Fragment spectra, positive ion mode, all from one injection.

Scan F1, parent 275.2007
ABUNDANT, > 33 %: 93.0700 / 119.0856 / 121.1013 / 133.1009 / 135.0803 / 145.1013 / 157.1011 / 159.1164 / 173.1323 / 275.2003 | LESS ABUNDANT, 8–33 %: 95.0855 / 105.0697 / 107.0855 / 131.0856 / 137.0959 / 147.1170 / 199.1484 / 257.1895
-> Ion formula C18H27O2+; adduct and structure open. Likely class: Prenol lipids. Possibly formed in the source. Confidence 1.00. RT 4.2 min.
Fragment ions: 93.0700 C7H9+ | 95.0855 C7H11+ | 105.0697 C8H9+ | 107.0855 C8H11+ | 119.0856 C9H11+ | 121.1013 C9H13+ | 131.0856 C10H11+ | 133.1009 C10H13+ | 135.0803 C9H11O+ | 137.0959 C9H13O+ | 145.1013 C11H13+ | 147.1170 C11H15+ | 157.1011 C12H13+ | 159.1164 C12H15+ | 173.1323 C13H17+ | 199.1484 C15H19+ | 257.1895 C18H25O+ | 275.2003 C18H27O2+ precursor

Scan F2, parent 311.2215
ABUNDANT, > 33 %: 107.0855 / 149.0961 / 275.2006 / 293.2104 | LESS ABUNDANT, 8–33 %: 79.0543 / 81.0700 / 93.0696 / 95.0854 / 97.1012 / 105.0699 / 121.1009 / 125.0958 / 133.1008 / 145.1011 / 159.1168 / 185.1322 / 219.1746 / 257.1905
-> Ion formula C18H31O4+; adduct and structure open. Likely class: Fatty Acyls. Confidence 1.00. RT 4.3 min.
Fragment ions: 79.0543 C6H7+ | 81.0700 C6H9+ | 93.0696 C7H9+ | 95.0854 C7H11+ | 97.1012 C7H13+ | 105.0699 C8H9+ | 107.0855 C8H11+ | 121.1009 C9H13+ | 125.0958 C8H13O+ | 133.1008 C10H13+ | 145.1011 C11H13+ | 149.0961 C10H13O+ | 159.1168 C12H15+ | 219.1746 C15H23O+ | 257.1905 C18H25O+ | 275.2006 C18H27O2+ | 293.2104 C18H29O3+

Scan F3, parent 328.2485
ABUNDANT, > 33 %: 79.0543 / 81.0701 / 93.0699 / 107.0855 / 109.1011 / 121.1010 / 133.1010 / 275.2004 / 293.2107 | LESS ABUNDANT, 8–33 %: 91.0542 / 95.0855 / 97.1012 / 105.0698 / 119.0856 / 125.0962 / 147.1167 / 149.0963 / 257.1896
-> Ion formula C18H34NO4+; adduct and structure open. Confidence 1.00. RT 4.3 min.
Fragment ions: 79.0543 C6H7+ | 81.0701 C6H9+ | 91.0542 C7H7+ | 93.0699 C7H9+ | 95.0855 C7H11+ | 97.1012 C7H13+ | 105.0698 C8H9+ | 107.0855 C8H11+ | 109.1011 C8H13+ | 119.0856 C9H11+ | 121.1010 C9H13+ | 125.0962 C8H13O+ | 133.1010 C10H13+ | 147.1167 C11H15+ | 149.0963 C10H13O+ | 257.1896 C18H25O+ | 275.2004 C18H27O2+ | 293.2107 C18H29O3+

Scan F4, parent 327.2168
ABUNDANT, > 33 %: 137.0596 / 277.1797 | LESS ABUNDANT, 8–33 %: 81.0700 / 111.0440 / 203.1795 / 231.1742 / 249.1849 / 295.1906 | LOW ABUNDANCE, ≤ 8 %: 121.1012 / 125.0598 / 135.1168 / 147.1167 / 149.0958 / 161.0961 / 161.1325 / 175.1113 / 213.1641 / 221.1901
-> Ion formula C18H31O5+; adduct and structure open. Confidence 0.98. RT 4.6 min.
Fragment ions: 81.0700 C6H9+ | 111.0440 C6H7O2+ | 135.1168 C10H15+ | 137.0596 C8H9O2+ | 147.1167 C11H15+ | 149.0958 C10H13O+ | 161.0961 C11H13O+ | 175.1113 C12H15O+ | 203.1795 C15H23+ | 213.1641 C16H21+ | 231.1742 C16H23O+ | 249.1849 C16H25O2+ | 277.1797 C17H25O3+ | 295.1906 C17H27O4+

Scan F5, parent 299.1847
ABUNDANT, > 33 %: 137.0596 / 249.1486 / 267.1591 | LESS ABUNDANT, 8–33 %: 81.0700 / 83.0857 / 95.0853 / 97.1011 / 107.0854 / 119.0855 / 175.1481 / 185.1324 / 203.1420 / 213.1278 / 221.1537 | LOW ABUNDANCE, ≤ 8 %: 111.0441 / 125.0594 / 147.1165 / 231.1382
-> Ion C16H27O5+, likely [M+H]+ of C16H26O5; structure open. Confidence 0.96. RT 4.2 min.
Fragment ions: 81.0700 C6H9+ | 83.0857 C6H11+ | 95.0853 C7H11+ | 97.1011 C7H13+ | 107.0854 C8H11+ | 111.0441 C6H7O2+ | 119.0855 C9H11+ | 125.0594 C7H9O2+ | 137.0596 C8H9O2+ | 147.1165 C11H15+ | 175.1481 C13H19+ | 185.1324 C14H17+ | 203.1420 C14H19O+ | 213.1278 C15H17O+ | 221.1537 C14H21O2+ | 231.1382 C15H19O2+ | 249.1486 C15H21O3+ | 267.1591 C15H23O4+
Chance of each structure for C16H26O5 [M+H]+: 13% 9-(2-methoxy-3,4-dimethyl-5-oxofuran-2-yl)nonanoic acid, COC1(CCCCCCCCC(=O)O)OC(=O)C(C)=C1C (in silico) | 87% not listed

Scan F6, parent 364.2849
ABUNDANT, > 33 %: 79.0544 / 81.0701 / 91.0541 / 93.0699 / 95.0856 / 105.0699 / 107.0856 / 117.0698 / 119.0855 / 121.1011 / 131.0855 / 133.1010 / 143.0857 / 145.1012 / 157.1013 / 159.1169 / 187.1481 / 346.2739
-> Ion formula C22H38NO3+; adduct and structure open. Confidence 1.00. RT 4.3 min.
Fragment ions: 79.0544 C6H7+ | 81.0701 C6H9+ | 91.0541 C7H7+ | 93.0699 C7H9+ | 95.0856 C7H11+ | 105.0699 C8H9+ | 107.0856 C8H11+ | 117.0698 C9H9+ | 119.0855 C9H11+ | 121.1011 C9H13+ | 131.0855 C10H11+ | 133.1010 C10H13+ | 143.0857 C11H11+ | 145.1012 C11H13+ | 157.1013 C12H13+ | 159.1169 C12H15+ | 187.1481 C14H19+ | 346.2739 C22H36NO2+

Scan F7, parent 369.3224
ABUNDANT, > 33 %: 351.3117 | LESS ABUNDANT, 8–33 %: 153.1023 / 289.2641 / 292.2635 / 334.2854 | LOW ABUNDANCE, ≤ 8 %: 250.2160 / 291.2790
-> Formula C20H40N4O2 ([M+H]+), rings plus double bonds: 3. No structure assigned. RT 4.2 min.
Fragment ions: 153.1023 C8H13N2O+ | 289.2641 C19H33N2+ | 291.2790 C19H35N2+ | 292.2635 C19H34NO+ | 334.2854 C20H36N3O+ | 351.3117 C20H39N4O+

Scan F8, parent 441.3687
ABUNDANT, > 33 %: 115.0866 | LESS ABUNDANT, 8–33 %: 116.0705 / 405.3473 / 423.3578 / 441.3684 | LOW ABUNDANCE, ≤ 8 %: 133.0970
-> Ion C25H49N2O4+, likely [M+H]+ of C25H48N2O4; structure open. Likely class: Carboxylic acids and derivatives. Confidence 0.94. RT 4.8 min.
Fragment ions: 115.0866 C5H11N2O+ | 116.0705 C5H10NO2+ | 405.3473 C25H45N2O2+ | 423.3578 C25H47N2O3+ | 441.3684 C25H49N2O4+ precursor

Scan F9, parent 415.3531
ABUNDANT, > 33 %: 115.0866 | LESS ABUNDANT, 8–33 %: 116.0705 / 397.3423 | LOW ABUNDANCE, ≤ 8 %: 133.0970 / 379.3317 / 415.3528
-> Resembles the [M+H]+ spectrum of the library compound (CCCCCCCCCCCCCCCCCC(=O)NC(CCCN)C(=O)O, m/z 399.3581); the precursor differs by +O. Formula C23H46N2O4, [M+H]+. Likely change: an extra oxygen (hydroxylated or oxidized form). The formula is firmer than the structure. RT 4.7 min.
Fragment ions: 115.0866 C5H11N2O+ | 116.0705 C5H10NO2+ | 133.0970 C5H13N2O2+ | 379.3317 C23H43N2O2+ | 397.3423 C23H45N2O3+ | 415.3528 C23H47N2O4+ precursor

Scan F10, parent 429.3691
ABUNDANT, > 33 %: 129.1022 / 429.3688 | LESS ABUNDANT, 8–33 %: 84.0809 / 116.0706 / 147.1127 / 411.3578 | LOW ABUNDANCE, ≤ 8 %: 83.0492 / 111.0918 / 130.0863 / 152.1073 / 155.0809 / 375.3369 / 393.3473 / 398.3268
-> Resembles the [M+H]+ spectrum of 3-hydroxytetradecanoyl lysine (CCCCCCCCCCCC(O)CC(=O)NC(CCCCN)C(=O)O, m/z 373.3061); the precursor differs by +C4H8. Formula C24H48N2O4, [M+H]+. Treat the relationship as a lead only. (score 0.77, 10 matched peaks). RT 4.8 min.
Fragment ions: 84.0809 C5H10N+ | 111.0918 C6H11N2+ | 129.1022 C6H13N2O+ | 130.0863 C6H12NO2+ | 147.1127 C6H15N2O2+ | 155.0809 C7H11N2O2+ | 375.3369 C24H43N2O+ | 393.3473 C24H45N2O2+ | 411.3578 C24H47N2O3+ | 429.3688 C24H49N2O4+ precursor

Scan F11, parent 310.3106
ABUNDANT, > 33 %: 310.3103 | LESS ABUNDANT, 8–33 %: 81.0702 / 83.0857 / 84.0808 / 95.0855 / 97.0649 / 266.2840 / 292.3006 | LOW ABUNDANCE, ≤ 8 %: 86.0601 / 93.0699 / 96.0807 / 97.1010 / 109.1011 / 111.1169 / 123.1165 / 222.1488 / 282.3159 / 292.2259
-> Ion formula C20H40NO+; adduct and structure open. Confidence 0.98. RT 4.8 min.
Fragment ions: 81.0702 C6H9+ | 83.0857 C6H11+ | 84.0808 C5H10N+ | 86.0601 C4H8NO+ | 93.0699 C7H9+ | 95.0855 C7H11+ | 96.0807 C6H10N+ | 97.0649 C6H9O+ | 97.1010 C7H13+ | 109.1011 C8H13+ | 111.1169 C8H15+ | 123.1165 C9H15+ | 266.2840 C18H36N+ | 282.3159 C19H40N+ | 292.3006 C20H38N+ | 310.3103 C20H40NO+ precursor

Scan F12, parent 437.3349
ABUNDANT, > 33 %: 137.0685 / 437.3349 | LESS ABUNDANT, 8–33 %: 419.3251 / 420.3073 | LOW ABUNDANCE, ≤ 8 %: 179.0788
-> Ion C23H46N2NaO4+, likely [M+Na]+ of C23H46N2O4; structure open. Confidence 0.99. RT 4.7 min.
Fragment ions: 137.0685 C5H10N2NaO+ | 419.3251 C23H44N2NaO3+ | 420.3073 C23H43NNaO4+ | 437.3349 C23H46N2NaO4+ precursor
Chance of each structure for C23H46N2O4 [M+Na]+: 30% 3-hydroxyoctadecanoyl ornithine, CCCCCCCCCCCCCCCC(O)CC(=O)NC(CCCN)C(=O)O | 70% not listed

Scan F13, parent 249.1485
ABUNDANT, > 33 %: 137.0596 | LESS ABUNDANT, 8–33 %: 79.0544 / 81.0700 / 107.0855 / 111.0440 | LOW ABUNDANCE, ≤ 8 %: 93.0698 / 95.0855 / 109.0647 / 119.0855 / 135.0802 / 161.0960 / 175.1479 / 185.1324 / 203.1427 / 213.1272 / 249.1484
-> Ion formula C15H21O3+; adduct and structure open. Confidence 1.00. RT 4.2 min.
Fragment ions: 79.0544 C6H7+ | 81.0700 C6H9+ | 95.0855 C7H11+ | 107.0855 C8H11+ | 109.0647 C7H9O+ | 111.0440 C6H7O2+ | 119.0855 C9H11+ | 135.0802 C9H11O+ | 137.0596 C8H9O2+ | 175.1479 C13H19+ | 185.1324 C14H17+ | 203.1427 C14H19O+ | 213.1272 C15H17O+ | 249.1484 C15H21O3+ precursor

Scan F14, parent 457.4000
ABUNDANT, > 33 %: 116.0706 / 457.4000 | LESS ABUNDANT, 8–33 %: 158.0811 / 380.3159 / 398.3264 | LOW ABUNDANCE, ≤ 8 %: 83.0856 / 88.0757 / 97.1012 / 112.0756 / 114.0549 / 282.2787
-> Ion formula C26H53N2O4+; adduct and structure open. Confidence 0.99. RT 4.8 min.
Fragment ions: 88.0757 C4H10NO+ | 112.0756 C6H10NO+ | 116.0706 C5H10NO2+ | 158.0811 C7H12NO3+ | 380.3159 C23H42NO3+ | 398.3264 C23H44NO4+ | 457.4000 C26H53N2O4+ precursor

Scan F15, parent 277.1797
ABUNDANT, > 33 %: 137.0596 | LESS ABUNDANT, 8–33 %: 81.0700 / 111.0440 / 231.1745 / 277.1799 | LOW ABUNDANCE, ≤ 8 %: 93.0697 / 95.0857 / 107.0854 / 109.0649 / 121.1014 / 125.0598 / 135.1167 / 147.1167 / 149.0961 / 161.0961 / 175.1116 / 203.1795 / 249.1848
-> Ion formula C17H25O3+; adduct and structure open. Confidence 1.00. RT 4.6 min.
Fragment ions: 81.0700 C6H9+ | 93.0697 C7H9+ | 107.0854 C8H11+ | 109.0649 C7H9O+ | 111.0440 C6H7O2+ | 121.1014 C9H13+ | 135.1167 C10H15+ | 137.0596 C8H9O2+ | 147.1167 C11H15+ | 149.0961 C10H13O+ | 161.0961 C11H13O+ | 203.1795 C15H23+ | 231.1745 C16H23O+ | 249.1848 C16H25O2+ | 277.1799 C17H25O3+ precursor

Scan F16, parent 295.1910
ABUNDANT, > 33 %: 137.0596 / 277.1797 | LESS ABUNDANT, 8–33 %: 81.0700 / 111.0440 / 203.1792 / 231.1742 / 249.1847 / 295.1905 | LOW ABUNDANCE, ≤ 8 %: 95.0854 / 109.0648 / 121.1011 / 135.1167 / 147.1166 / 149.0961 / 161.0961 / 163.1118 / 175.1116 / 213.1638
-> Ion formula C17H27O4+; adduct and structure open. Confidence 0.99. RT 4.6 min.
Fragment ions: 81.0700 C6H9+ | 111.0440 C6H7O2+ | 135.1167 C10H15+ | 137.0596 C8H9O2+ | 147.1166 C11H15+ | 161.0961 C11H13O+ | 175.1116 C12H15O+ | 203.1792 C15H23+ | 231.1742 C16H23O+ | 249.1847 C16H25O2+ | 277.1797 C17H25O3+ | 295.1905 C17H27O4+ precursor

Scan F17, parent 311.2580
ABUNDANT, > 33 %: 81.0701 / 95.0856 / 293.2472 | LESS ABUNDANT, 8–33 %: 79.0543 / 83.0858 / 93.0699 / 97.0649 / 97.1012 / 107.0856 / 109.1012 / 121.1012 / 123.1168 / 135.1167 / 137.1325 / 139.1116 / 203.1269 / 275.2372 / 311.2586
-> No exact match. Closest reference: FA 20:2 ([M+H]+ 309.2788), shifted by +1.9793 (+O -CH2). Ion C19H35O3+, neutral C19H34O3. The formula is firmer than the structure. RT 4.8 min.
Fragment ions: 79.0543 C6H7+ | 81.0701 C6H9+ | 83.0858 C6H11+ | 93.0699 C7H9+ | 95.0856 C7H11+ | 97.0649 C6H9O+ | 97.1012 C7H13+ | 107.0856 C8H11+ | 109.1012 C8H13+ | 121.1012 C9H13+ | 123.1168 C9H15+ | 135.1167 C10H15+ | 137.1325 C10H17+ | 139.1116 C9H15O+ | 275.2372 C19H31O+ | 293.2472 C19H33O2+ | 311.2586 C19H35O3+ precursor

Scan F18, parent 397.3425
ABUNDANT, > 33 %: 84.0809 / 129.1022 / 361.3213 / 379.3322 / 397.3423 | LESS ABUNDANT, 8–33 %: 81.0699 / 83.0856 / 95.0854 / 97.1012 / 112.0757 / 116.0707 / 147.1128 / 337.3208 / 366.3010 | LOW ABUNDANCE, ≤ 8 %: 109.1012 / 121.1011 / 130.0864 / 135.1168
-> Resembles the [M+H]+ spectrum of FA 17:1 amide of ornithine (m/z 383.3268); the precursor differs by +CH2. So [M+H]+ of C23H44N2O3. Reads as one more CH2 (methylated form or homolog). The formula is firmer than the structure. RT 4.8 min.
Fragment ions: 81.0699 C6H9+ | 83.0856 C6H11+ | 84.0809 C5H10N+ | 95.0854 C7H11+ | 97.1012 C7H13+ | 109.1012 C8H13+ | 112.0757 C6H10NO+ | 116.0707 C5H10NO2+ | 121.1011 C9H13+ | 129.1022 C6H13N2O+ | 130.0864 C6H12NO2+ | 135.1168 C10H15+ | 147.1128 C6H15N2O2+ | 361.3213 C23H41N2O+ | 366.3010 C22H40NO3+ | 379.3322 C23H43N2O2+ | 397.3423 C23H45N2O3+ precursor

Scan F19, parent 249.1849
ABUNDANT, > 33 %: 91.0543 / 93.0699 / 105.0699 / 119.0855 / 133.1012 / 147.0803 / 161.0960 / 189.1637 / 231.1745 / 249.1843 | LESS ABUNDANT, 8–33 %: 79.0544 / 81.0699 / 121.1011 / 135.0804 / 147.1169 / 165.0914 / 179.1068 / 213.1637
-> Ion C16H25O2+, likely [M+H]+ of C16H24O2; structure open. Confidence 0.78. RT 4.3 min.
Fragment ions: 79.0544 C6H7+ | 81.0699 C6H9+ | 91.0543 C7H7+ | 93.0699 C7H9+ | 105.0699 C8H9+ | 119.0855 C9H11+ | 121.1011 C9H13+ | 133.1012 C10H13+ | 135.0804 C9H11O+ | 147.0803 C10H11O+ | 147.1169 C11H15+ | 161.0960 C11H13O+ | 165.0914 C10H13O2+ | 179.1068 C11H15O2+ | 189.1637 C14H21+ | 213.1637 C16H21+ | 231.1745 C16H23O+ | 249.1843 C16H25O2+ precursor

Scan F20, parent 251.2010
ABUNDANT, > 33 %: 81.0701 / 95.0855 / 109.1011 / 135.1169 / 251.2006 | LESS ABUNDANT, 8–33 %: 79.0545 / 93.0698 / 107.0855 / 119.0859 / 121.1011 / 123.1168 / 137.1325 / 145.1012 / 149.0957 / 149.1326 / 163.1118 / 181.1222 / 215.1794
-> Ion formula C16H27O2+; adduct and structure open. Likely class: Fatty Acyls. Confidence 1.00. RT 4.4 min.
Fragment ions: 79.0545 C6H7+ | 81.0701 C6H9+ | 93.0698 C7H9+ | 95.0855 C7H11+ | 107.0855 C8H11+ | 109.1011 C8H13+ | 119.0859 C9H11+ | 121.1011 C9H13+ | 123.1168 C9H15+ | 135.1169 C10H15+ | 137.1325 C10H17+ | 149.0957 C10H13O+ | 149.1326 C11H17+ | 163.1118 C11H15O+ | 181.1222 C11H17O2+ | 215.1794 C16H23+ | 251.2006 C16H27O2+ precursor

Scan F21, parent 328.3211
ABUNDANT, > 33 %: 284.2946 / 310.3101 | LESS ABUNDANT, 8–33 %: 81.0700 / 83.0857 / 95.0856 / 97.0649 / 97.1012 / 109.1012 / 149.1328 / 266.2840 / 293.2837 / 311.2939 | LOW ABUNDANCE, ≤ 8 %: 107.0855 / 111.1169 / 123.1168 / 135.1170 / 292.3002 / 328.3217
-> Ion C20H42NO2+, likely [M+H]+ of C20H41NO2; structure open. Confidence 0.76. RT 4.6 min.
Fragment ions: 81.0700 C6H9+ | 83.0857 C6H11+ | 95.0856 C7H11+ | 97.0649 C6H9O+ | 97.1012 C7H13+ | 107.0855 C8H11+ | 109.1012 C8H13+ | 111.1169 C8H15+ | 123.1168 C9H15+ | 149.1328 C11H17+ | 266.2840 C18H36N+ | 284.2946 C18H38NO+ | 292.3002 C20H38N+ | 293.2837 C20H37O+ | 310.3101 C20H40NO+ | 311.2939 C20H39O2+ | 328.3217 C20H42NO2+ precursor

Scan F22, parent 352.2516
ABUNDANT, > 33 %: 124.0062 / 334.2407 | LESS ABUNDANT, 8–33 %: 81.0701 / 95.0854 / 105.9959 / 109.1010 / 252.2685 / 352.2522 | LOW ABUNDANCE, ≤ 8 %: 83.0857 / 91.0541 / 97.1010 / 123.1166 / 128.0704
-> Ion C17H38NO4S+, likely [M+H]+ of C17H37NO4S; structure open. Likely class: Organic sulfonic acids and derivatives. Confidence 0.99. RT 4.5 min.
Fragment ions: 81.0701 C6H9+ | 83.0857 C6H11+ | 91.0541 C7H7+ | 95.0854 C7H11+ | 97.1010 C7H13+ | 105.9959 C2H4NO2S+ | 109.1010 C8H13+ | 123.1166 C9H15+ | 124.0062 C2H6NO3S+ | 252.2685 C17H34N+ | 334.2407 C17H36NO3S+ | 352.2522 C17H38NO4S+ precursor
Chance of each structure for C17H37NO4S [M+H]+: 30% Capnine, CC(C)CCCCCCCCCCCC(O)C(N)CS(=O)(=O)O | 8% CCCCCCCCCCCCCCC(O)C(N)CS(=O)(=O)O (in silico) | 62% not listed

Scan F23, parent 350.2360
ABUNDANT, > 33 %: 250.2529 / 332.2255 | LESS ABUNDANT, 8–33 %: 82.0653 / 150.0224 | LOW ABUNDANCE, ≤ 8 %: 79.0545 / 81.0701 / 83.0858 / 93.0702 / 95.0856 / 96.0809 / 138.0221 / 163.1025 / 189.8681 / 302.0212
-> Ion C17H36NO4S+, likely [M+H]+ of C17H35NO4S; structure open. Confidence 0.89. RT 4.4 min.
Fragment ions: 79.0545 C6H7+ | 82.0653 C5H8N+ | 83.0858 C6H11+ | 93.0702 C7H9+ | 95.0856 C7H11+ | 96.0809 C6H10N+ | 138.0221 C3H8NO3S+ | 150.0224 C4H8NO3S+ | 250.2529 C17H32N+ | 332.2255 C17H34NO3S+

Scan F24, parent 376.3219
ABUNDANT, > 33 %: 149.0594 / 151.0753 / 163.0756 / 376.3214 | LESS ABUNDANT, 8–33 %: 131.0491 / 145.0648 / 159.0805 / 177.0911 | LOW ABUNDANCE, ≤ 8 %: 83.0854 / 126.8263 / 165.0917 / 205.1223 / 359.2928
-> Ion formula C24H42NO2+; adduct and structure open. Likely class: Carboxylic acids and derivatives. Confidence 1.00. RT 4.7 min.
Fragment ions: 83.0854 C6H11+ | 131.0491 C9H7O+ | 145.0648 C10H9O+ | 149.0594 C9H9O2+ | 151.0753 C9H11O2+ | 159.0805 C11H11O+ | 163.0756 C10H11O2+ | 165.0917 C10H13O2+ | 177.0911 C11H13O2+ | 205.1223 C13H17O2+ | 376.3214 C24H42NO2+ precursor

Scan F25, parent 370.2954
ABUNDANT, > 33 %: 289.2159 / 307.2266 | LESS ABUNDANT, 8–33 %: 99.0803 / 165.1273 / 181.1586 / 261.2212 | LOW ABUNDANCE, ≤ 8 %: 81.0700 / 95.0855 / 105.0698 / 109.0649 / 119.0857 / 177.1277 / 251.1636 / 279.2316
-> Ion formula C21H40NO4+; adduct and structure open. Confidence 0.99. RT 4.9 min.
Fragment ions: 81.0700 C6H9+ | 95.0855 C7H11+ | 99.0803 C6H11O+ | 165.1273 C11H17O+ | 181.1586 C12H21O+ | 261.2212 C18H29O+ | 289.2159 C19H29O2+ | 307.2266 C19H31O3+

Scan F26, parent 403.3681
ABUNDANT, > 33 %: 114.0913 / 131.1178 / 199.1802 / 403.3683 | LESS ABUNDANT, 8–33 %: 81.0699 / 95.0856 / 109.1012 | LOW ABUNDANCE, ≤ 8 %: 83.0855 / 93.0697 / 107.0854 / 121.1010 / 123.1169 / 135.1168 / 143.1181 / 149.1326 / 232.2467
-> Ion C26H47N2O+, likely [M+H]+ of C26H46N2O; structure open. Likely class: Prenol lipids. Confidence 0.99. RT 4.4 min.
Fragment ions: 81.0699 C6H9+ | 83.0855 C6H11+ | 93.0697 C7H9+ | 95.0856 C7H11+ | 107.0854 C8H11+ | 109.1012 C8H13+ | 114.0913 C6H12NO+ | 121.1010 C9H13+ | 123.1169 C9H15+ | 131.1178 C6H15N2O+ | 135.1168 C10H15+ | 149.1326 C11H17+ | 199.1802 C11H23N2O+ | 403.3683 C26H47N2O+ precursor
Chance of each structure for C26H46N2O [M+H]+: 16% CC(=O)NCCCCN(CC=C(C)C)CC=C(C)CCC=C(C)CCC=C(C)C (in silico) | 84% not listed

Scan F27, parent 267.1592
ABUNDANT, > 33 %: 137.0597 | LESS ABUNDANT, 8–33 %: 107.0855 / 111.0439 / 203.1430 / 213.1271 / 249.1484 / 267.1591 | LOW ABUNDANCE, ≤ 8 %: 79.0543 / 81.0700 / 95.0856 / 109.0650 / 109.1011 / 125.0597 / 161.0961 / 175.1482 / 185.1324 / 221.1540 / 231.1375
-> Ion formula C15H23O4+; adduct and structure open. Confidence 1.00. RT 4.2 min.
Fragment ions: 81.0700 C6H9+ | 95.0856 C7H11+ | 107.0855 C8H11+ | 109.0650 C7H9O+ | 109.1011 C8H13+ | 111.0439 C6H7O2+ | 137.0597 C8H9O2+ | 161.0961 C11H13O+ | 175.1482 C13H19+ | 185.1324 C14H17+ | 203.1430 C14H19O+ | 213.1271 C15H17O+ | 221.1540 C14H21O2+ | 231.1375 C15H19O2+ | 249.1484 C15H21O3+ | 267.1591 C15H23O4+ precursor

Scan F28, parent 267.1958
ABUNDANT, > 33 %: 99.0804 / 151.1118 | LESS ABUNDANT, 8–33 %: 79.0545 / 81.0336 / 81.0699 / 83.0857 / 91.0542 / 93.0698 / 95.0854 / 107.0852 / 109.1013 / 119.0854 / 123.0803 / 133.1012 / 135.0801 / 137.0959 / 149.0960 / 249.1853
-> Ion formula C16H27O3+; adduct and structure open. Confidence 0.99. RT 4.7 min.
Fragment ions: 79.0545 C6H7+ | 81.0336 C5H5O+ | 81.0699 C6H9+ | 83.0857 C6H11+ | 91.0542 C7H7+ | 93.0698 C7H9+ | 95.0854 C7H11+ | 99.0804 C6H11O+ | 107.0852 C8H11+ | 109.1013 C8H13+ | 119.0854 C9H11+ | 123.0803 C8H11O+ | 133.1012 C10H13+ | 135.0801 C9H11O+ | 137.0959 C9H13O+ | 149.0960 C10H13O+ | 151.1118 C10H15O+ | 249.1853 C16H25O2+

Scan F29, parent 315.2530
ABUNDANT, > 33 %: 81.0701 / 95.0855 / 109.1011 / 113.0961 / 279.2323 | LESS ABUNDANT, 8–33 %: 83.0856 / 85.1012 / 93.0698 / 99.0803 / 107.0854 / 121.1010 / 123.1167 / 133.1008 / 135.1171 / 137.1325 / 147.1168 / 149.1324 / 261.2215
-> Ion C18H35O4+, likely [M+H]+ of C18H34O4; structure open. Confidence 0.80. RT 4.4 min.
Fragment ions: 81.0701 C6H9+ | 83.0856 C6H11+ | 85.1012 C6H13+ | 93.0698 C7H9+ | 95.0855 C7H11+ | 99.0803 C6H11O+ | 107.0854 C8H11+ | 109.1011 C8H13+ | 113.0961 C7H13O+ | 121.1010 C9H13+ | 123.1167 C9H15+ | 133.1008 C10H13+ | 135.1171 C10H15+ | 137.1325 C10H17+ | 147.1168 C11H15+ | 149.1324 C11H17+ | 261.2215 C18H29O+ | 279.2323 C18H31O2+
Chance of each structure for C18H34O4 [M+H]+: 10% 18-hydroxy-(9,10)-epoxy-octadecanoate, O=C(O)CCCCCCCC1OC1CCCCCCCCO | 90% not listed

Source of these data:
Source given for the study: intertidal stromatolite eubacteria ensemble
Acquired on: Q Exactive
Study design: Stromatolite substrate cores from an intertidal barrage pool were sampled in triplicate at flagged sites over two days, with a few samples from a second site. The study profiles metabolites by depth in the core and by pool region, paired with water DOM samples.
Preparation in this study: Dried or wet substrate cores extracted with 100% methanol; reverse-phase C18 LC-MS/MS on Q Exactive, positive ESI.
Sample metadata: material: stromatolite substrate core; method: C18 reverse phase, positive ESI, Q Exactive; core depth: bottom; time: day 2; extract: methanol (100%); setting: Middle of pool
Project: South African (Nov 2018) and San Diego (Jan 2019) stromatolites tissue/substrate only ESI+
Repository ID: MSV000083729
